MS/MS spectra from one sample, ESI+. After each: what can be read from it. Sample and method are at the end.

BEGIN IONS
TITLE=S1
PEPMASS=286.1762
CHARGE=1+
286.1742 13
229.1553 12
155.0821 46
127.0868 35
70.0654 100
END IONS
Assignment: C13H24N3O4+; most likely C13H23N3O4 as [M+H]+. No structure assigned. Class: Polypeptides. Retention 339 s.
Peak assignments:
  m/z 286.1742 precursor
  m/z 229.1553 C11H21N2O3+ (loss of C2H3NO)
  m/z 155.0821 C7H11N2O2+
  m/z 127.0868 C6H11N2O+
  m/z 70.0654 C4H8N+

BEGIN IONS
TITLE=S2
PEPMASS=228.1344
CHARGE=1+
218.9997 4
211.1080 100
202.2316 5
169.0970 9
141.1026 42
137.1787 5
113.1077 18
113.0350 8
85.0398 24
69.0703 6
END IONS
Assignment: C10H18N3O3+; most likely C10H17N3O3 as [M+H]+. No structure assigned. Class: Carboxylic acids and derivatives. Retention 341 s.
Candidates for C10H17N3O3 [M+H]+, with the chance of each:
  Cordycedipeptide A, CCC(C)C1NC(=O)C(CC(N)=O)NC1=O 39%
  CC(C)CC1NC(=O)C(CC(N)=O)NC1=O 20%
  not listed 41%
Peak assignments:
  m/z 211.1080 C10H15N2O3+ (loss of NH3)
  m/z 169.0970 C8H13N2O2+ (loss of C2H5NO)
  m/z 141.1026 C7H13N2O+ (loss of C3H5NO2)
  m/z 113.1077 C6H13N2+
  m/z 113.0350 C4H5N2O2+
  m/z 85.0398 C3H5N2O+
  m/z 69.0703 C5H9+

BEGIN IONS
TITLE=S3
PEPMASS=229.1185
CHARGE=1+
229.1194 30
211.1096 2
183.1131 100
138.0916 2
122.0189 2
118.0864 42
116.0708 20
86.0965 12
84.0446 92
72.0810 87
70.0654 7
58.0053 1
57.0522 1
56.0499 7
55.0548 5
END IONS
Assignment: Composition C10H17N2O4+; not identified further. Class: Carboxylic acids and derivatives. Retention 349 s.
Candidates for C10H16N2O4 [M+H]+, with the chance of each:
  Pyroglutamylvaline, CC(C)C(NC(=O)C1CCC(=O)N1)C(=O)O 29%
  3-(3,6-dioxo-5-propan-2-ylpiperazin-2-yl)propanoic acid, CC(C)C1NC(=O)C(CCC(=O)O)NC1=O 7%
  not listed 64%
Peak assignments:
  m/z 229.1194 precursor
  m/z 183.1131 C9H15N2O2+ (loss of CH2O2)
  m/z 118.0864 C5H12NO2+
  m/z 116.0708 C5H10NO2+
  m/z 86.0965 C5H12N+
  m/z 84.0446 C4H6NO+
  m/z 72.0810 C4H10N+
  m/z 70.0654 C4H8N+
  m/z 56.0499 C3H6N+
  m/z 55.0548 C4H7+

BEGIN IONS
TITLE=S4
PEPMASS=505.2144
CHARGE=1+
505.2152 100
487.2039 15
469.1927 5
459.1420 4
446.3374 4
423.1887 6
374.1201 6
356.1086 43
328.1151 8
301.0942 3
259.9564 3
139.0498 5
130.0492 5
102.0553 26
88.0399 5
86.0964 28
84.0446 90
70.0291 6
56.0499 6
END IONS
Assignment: C20H33N4O11+; most likely C20H32N4O11 as [M+H]+. No structure assigned. Class: Polypeptides. Retention 350 s.
Candidates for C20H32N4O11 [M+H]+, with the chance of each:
  CC(C)CC(NC(=O)C(CCC(=O)O)NC(=O)C(CC(=O)O)NC(=O)C(N)CCC(=O)O)C(=O)O (in silico) 7%
  CCC(C)C(NC(=O)C(CCC(=O)O)NC(=O)C(CC(=O)O)NC(=O)C(N)CCC(=O)O)C(=O)O (in silico) 4%
  not listed 89%
Peak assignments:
  m/z 505.2152 precursor
  m/z 487.2039 C20H31N4O10+ (loss of H2O)
  m/z 469.1927 C20H29N4O9+ (loss of 2 H2O)
  m/z 423.1887 C19H27N4O7+ (loss of CH6O4)
  m/z 374.1201 C14H20N3O9+
  m/z 356.1086 C14H18N3O8+
  m/z 328.1151 C13H18N3O7+
  m/z 139.0498 C6H7N2O2+
  m/z 102.0553 C4H8NO2+
  m/z 88.0399 C3H6NO2+
  m/z 86.0964 C5H12N+
  m/z 84.0446 C4H6NO+
  m/z 70.0291 C3H4NO+
  m/z 56.0499 C3H6N+

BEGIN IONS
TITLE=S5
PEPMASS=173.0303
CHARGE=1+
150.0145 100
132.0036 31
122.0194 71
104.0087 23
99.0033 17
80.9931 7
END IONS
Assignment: No annotation. Retention 351 s.

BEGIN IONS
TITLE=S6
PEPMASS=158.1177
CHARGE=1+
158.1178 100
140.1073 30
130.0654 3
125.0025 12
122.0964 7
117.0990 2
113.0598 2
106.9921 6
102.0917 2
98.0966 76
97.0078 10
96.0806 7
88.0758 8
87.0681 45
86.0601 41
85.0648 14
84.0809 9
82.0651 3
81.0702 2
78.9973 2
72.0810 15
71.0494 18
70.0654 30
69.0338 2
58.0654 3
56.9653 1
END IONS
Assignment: C8H16NO2+; most likely C8H15NO2 as [M+H]+. No structure assigned. Retention 354 s.
Peak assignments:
  m/z 158.1178 precursor
  m/z 140.1073 C8H14NO+ (loss of H2O)
  m/z 122.0964 C8H12N+ (loss of 2 H2O)
  m/z 98.0966 C6H12N+ (loss of C2H4O2)
  m/z 96.0806 C6H10N+ (loss of C2H6O2)
  m/z 88.0758 C4H10NO+ (loss of C4H6O)
  m/z 86.0601 C4H8NO+ (loss of C4H8O)
  m/z 85.0648 C5H9O+ (loss of C3H7NO)
  m/z 84.0809 C5H10N+ (loss of C3H6O2)
  m/z 72.0810 C4H10N+ (loss of C4H6O2)
  m/z 71.0494 C4H7O+ (loss of C4H9NO)
  m/z 70.0654 C4H8N+ (loss of C4H8O2)
  m/z 58.0654 C3H8N+

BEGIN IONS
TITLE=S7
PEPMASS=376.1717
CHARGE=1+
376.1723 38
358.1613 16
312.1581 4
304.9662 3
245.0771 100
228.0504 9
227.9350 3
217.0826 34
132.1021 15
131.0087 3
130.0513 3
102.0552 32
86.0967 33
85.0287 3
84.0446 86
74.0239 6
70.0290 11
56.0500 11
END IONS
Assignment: C15H26N3O8+; most likely C15H25N3O8 as [M+H]+. No structure assigned. Retention 355 s.
Candidates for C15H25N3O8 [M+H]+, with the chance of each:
  Asp-Glu-Ile, CCC(C)C(NC(=O)C(CCC(=O)O)NC(=O)C(N)CC(=O)O)C(=O)O 9%
  Asp-Glu-Leu, CC(C)CC(NC(=O)C(CCC(=O)O)NC(=O)C(N)CC(=O)O)C(=O)O 8%
  not listed 83%
Peak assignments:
  m/z 376.1723 precursor
  m/z 358.1613 C15H24N3O7+ (loss of H2O)
  m/z 245.0771 C9H13N2O6+
  m/z 228.0504 C9H10NO6+
  m/z 217.0826 C8H13N2O5+
  m/z 132.1021 C6H14NO2+
  m/z 102.0552 C4H8NO2+
  m/z 86.0967 C5H12N+
  m/z 84.0446 C4H6NO+
  m/z 74.0239 C2H4NO2+
  m/z 70.0290 C3H4NO+
  m/z 56.0500 C3H6N+

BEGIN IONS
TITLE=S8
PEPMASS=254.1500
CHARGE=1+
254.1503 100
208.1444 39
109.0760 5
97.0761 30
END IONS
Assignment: C12H20N3O3+; most likely C12H19N3O3 as [M+H]+. No structure assigned. Class: Carboxylic acids and derivatives. Retention 356 s.
Peak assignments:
  m/z 254.1503 precursor
  m/z 208.1444 C11H18N3O+ (loss of CH2O2)
  m/z 109.0760 C6H9N2+
  m/z 97.0761 C5H9N2+

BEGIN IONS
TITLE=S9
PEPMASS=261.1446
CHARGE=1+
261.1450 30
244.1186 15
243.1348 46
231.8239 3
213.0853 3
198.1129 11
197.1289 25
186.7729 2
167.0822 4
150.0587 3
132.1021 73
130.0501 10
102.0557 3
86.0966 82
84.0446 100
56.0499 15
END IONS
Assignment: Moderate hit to gamma-Glutamylleucine, CC(C)CC(N=C(O)CCC(N)C(=O)O)C(=O)O; C11H20N2O5 as [M+H]+. The formula is firmer than the structure. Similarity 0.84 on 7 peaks. Retention 358 s.
Peak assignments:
  m/z 261.1450 precursor
  m/z 244.1186 C11H18NO5+ (loss of NH3)
  m/z 243.1348 C11H19N2O4+ (loss of H2O)
  m/z 198.1129 C10H16NO3+ (loss of CH5NO2)
  m/z 132.1021 C6H14NO2+
  m/z 130.0501 C5H8NO3+
  m/z 102.0557 C4H8NO2+
  m/z 86.0966 C5H12N+
  m/z 84.0446 C4H6NO+
  m/z 56.0499 C3H6N+

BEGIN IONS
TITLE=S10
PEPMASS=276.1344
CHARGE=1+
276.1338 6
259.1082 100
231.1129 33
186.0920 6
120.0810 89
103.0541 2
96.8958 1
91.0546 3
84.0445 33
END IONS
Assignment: Composition C14H18N3O3+; not identified further. Class: Carboxylic acids and derivatives. Retention 363 s.
Candidates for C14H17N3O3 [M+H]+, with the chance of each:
  Cyclo(S-Phe-S-Gln), NC(=O)CCC1NC(=O)C(Cc2ccccc2)NC1=O 30%
  not listed 70%
Peak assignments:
  m/z 276.1338 precursor
  m/z 259.1082 C14H15N2O3+ (loss of NH3)
  m/z 231.1129 C13H15N2O2+ (loss of CH3NO)
  m/z 186.0920 C12H12NO+ (loss of C2H6N2O2)
  m/z 120.0810 C8H10N+
  m/z 84.0445 C4H6NO+

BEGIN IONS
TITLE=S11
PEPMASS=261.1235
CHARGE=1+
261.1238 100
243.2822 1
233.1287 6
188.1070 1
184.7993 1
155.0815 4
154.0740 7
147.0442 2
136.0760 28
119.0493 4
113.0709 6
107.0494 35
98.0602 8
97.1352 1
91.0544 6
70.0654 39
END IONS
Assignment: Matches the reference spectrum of cyclo(tyrosyl-prolyl). Formula C14H16N2O3, ion [M+H]+, structure c1cc(CC2N=C(O)C3CCCN3C2=O)ccc1O. Compound class: Carboxylic acids and derivatives. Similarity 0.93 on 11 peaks. Retention 372 s.
Peak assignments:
  m/z 261.1238 precursor
  m/z 233.1287 C13H17N2O2+ (loss of CO)
  m/z 188.1070 C12H14NO+ (loss of C2H3NO2)
  m/z 155.0815 C7H11N2O2+ (piece *C1N=C(O)C2CCCN2C1=O)
  m/z 154.0740 C7H10N2O2+•
  m/z 147.0442 C9H7O2+
  m/z 136.0760 C8H10NO+ tyrosine immonium
  m/z 119.0493 C8H7O+
  m/z 113.0709 C5H9N2O+
  m/z 107.0494 C7H7O+ hydroxybenzyl
  m/z 98.0602 C5H8NO+
  m/z 70.0654 C4H8N+ pyrrolinium (proline/pyrrolidine immonium)

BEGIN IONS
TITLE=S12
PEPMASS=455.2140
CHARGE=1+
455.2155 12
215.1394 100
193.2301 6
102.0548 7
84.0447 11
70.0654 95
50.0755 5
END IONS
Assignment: Composition C20H31N4O8+; not identified further. Retention 391 s.
Peak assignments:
  m/z 455.2155 precursor
  m/z 215.1394 C10H19N2O3+
  m/z 102.0548 C4H8NO2+
  m/z 84.0447 C4H6NO+
  m/z 70.0654 C4H8N+

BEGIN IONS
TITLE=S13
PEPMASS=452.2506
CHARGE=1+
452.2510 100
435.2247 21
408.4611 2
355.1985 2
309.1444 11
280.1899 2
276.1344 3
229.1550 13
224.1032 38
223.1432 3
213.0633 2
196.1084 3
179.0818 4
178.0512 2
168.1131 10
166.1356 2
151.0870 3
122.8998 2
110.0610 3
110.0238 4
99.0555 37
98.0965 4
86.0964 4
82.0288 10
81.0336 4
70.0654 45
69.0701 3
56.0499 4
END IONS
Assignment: C21H34N5O6+; most likely C21H33N5O6 as [M+H]+. No structure assigned. Retention 413 s.
Peak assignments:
  m/z 452.2510 precursor
  m/z 435.2247 C21H31N4O6+ (loss of NH3)
  m/z 355.1985 C16H27N4O5+ (loss of C5H7NO)
  m/z 309.1444 C15H21N2O5+
  m/z 276.1344 C14H18N3O3+
  m/z 229.1550 C11H21N2O3+
  m/z 224.1032 C10H14N3O3+
  m/z 196.1084 C9H14N3O2+
  m/z 179.0818 C9H11N2O2+
  m/z 178.0512 C9H8NO3+
  m/z 168.1131 C8H14N3O+
  m/z 151.0870 C8H11N2O+
  m/z 110.0610 C6H8NO+
  m/z 110.0238 C5H4NO2+
  m/z 99.0555 C4H7N2O+
  m/z 98.0965 C6H12N+
  m/z 86.0964 C5H12N+
  m/z 82.0288 C4H4NO+
  m/z 81.0336 C5H5O+
  m/z 70.0654 C4H8N+
  m/z 69.0701 C5H9+
  m/z 56.0499 C3H6N+

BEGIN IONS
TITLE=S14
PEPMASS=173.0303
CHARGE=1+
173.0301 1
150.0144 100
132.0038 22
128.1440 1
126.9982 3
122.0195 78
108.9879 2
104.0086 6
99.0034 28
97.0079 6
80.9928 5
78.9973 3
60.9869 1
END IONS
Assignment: No annotation. Retention 443 s.

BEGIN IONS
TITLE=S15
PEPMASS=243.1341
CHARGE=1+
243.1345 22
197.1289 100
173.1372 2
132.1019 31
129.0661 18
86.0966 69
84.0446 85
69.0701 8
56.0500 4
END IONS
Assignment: C11H19N2O4+; most likely C11H18N2O4 as [M+H]+. No structure assigned. Class: Carboxylic acids and derivatives. Retention 467 s.
Candidates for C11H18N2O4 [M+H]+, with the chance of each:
  3-(5-butan-2-yl-3,6-dioxopiperazin-2-yl)propanoic acid, CCC(C)C1NC(=O)C(CCC(=O)O)NC1=O 4%
  PyroglutamylIsoleucine, CCC(C)C(NC(=O)C1CCC(=O)N1)C(=O)O 4%
  Pyroglutamylleucine, CC(C)CC(NC(=O)C1CCC(=O)N1)C(=O)O 4%
  not listed 88%
Peak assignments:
  m/z 243.1345 precursor
  m/z 197.1289 C10H17N2O2+ (loss of CH2O2)
  m/z 132.1019 C6H14NO2+
  m/z 129.0661 C5H9N2O2+
  m/z 86.0966 C5H12N+
  m/z 84.0446 C4H6NO+
  m/z 69.0701 C5H9+

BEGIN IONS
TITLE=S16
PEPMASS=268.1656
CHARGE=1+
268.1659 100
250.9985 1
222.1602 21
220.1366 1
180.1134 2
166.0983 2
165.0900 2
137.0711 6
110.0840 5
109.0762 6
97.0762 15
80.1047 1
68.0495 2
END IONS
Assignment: C13H22N3O3+; most likely C13H21N3O3 as [M+H]+. No structure assigned. Class: Carboxylic acids and derivatives. Retention 485 s.
Candidates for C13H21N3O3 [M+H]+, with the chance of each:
  Cc1ncn(CC(=O)NC(CC(C)C)C(=O)O)c1C (in silico) 17%
  not listed 83%
Peak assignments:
  m/z 268.1659 precursor
  m/z 222.1602 C12H20N3O+ (loss of CH2O2)
  m/z 180.1134 C9H14N3O+ (loss of C4H8O2)
  m/z 166.0983 C8H12N3O+
  m/z 137.0711 C7H9N2O+
  m/z 109.0762 C6H9N2+
  m/z 97.0762 C5H9N2+
  m/z 68.0495 C4H6N+

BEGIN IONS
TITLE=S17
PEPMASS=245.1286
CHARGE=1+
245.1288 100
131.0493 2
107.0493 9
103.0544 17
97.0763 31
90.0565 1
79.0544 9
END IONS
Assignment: Composition C14H17N2O2+; not identified further. Retention 564 s.
Peak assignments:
  m/z 245.1288 precursor
  m/z 131.0493 C9H7O+
  m/z 107.0493 C7H7O+
  m/z 103.0544 C8H7+
  m/z 97.0763 C5H9N2+
  m/z 79.0544 C6H7+

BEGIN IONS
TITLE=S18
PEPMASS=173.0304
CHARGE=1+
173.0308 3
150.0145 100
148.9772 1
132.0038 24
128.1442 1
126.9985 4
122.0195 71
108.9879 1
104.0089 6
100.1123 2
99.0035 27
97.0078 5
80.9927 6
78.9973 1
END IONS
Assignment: Unknown. Retention 634 s.

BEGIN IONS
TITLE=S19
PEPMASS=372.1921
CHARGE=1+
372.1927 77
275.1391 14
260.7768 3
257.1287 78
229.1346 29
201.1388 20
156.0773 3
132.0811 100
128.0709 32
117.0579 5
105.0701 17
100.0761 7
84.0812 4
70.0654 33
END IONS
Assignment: C20H26N3O4+; most likely C20H25N3O4 as [M+H]+. No structure assigned. Class: Carboxylic acids and derivatives. Retention 707 s.
Peak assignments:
  m/z 372.1927 precursor
  m/z 275.1391 C15H19N2O3+ (loss of C5H7NO)
  m/z 257.1287 C15H17N2O2+
  m/z 229.1346 C14H17N2O+
  m/z 201.1388 C13H17N2+
  m/z 132.0811 C9H10N+
  m/z 128.0709 C6H10NO2+
  m/z 105.0701 C8H9+
  m/z 100.0761 C5H10NO+
  m/z 70.0654 C4H8N+

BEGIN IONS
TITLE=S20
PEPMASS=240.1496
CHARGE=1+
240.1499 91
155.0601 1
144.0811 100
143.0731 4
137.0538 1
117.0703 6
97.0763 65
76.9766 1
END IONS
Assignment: C15H18N3+; most likely C15H17N3 as [M+H]+. No structure assigned. Retention 797 s.
Peak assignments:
  m/z 240.1499 precursor
  m/z 144.0811 C10H10N+ (loss of C5H8N2)
  m/z 117.0703 C9H9+
  m/z 97.0763 C5H9N2+

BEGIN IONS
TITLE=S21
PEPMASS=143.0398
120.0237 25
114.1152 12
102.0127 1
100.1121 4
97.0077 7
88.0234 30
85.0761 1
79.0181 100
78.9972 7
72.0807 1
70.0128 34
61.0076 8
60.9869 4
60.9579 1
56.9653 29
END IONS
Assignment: Unassigned. Retention 811 s.

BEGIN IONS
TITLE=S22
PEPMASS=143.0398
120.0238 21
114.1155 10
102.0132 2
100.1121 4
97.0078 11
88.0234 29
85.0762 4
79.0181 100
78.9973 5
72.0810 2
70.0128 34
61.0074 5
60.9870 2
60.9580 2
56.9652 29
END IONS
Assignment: Unassigned. Retention 827 s.

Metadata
Organism: Camellia sinensis
MS platform: Thermo Q-Exactive Focus
Study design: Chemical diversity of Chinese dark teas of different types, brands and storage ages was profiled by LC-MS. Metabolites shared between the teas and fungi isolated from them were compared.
Run details: material: dark tea leaves
Dataset: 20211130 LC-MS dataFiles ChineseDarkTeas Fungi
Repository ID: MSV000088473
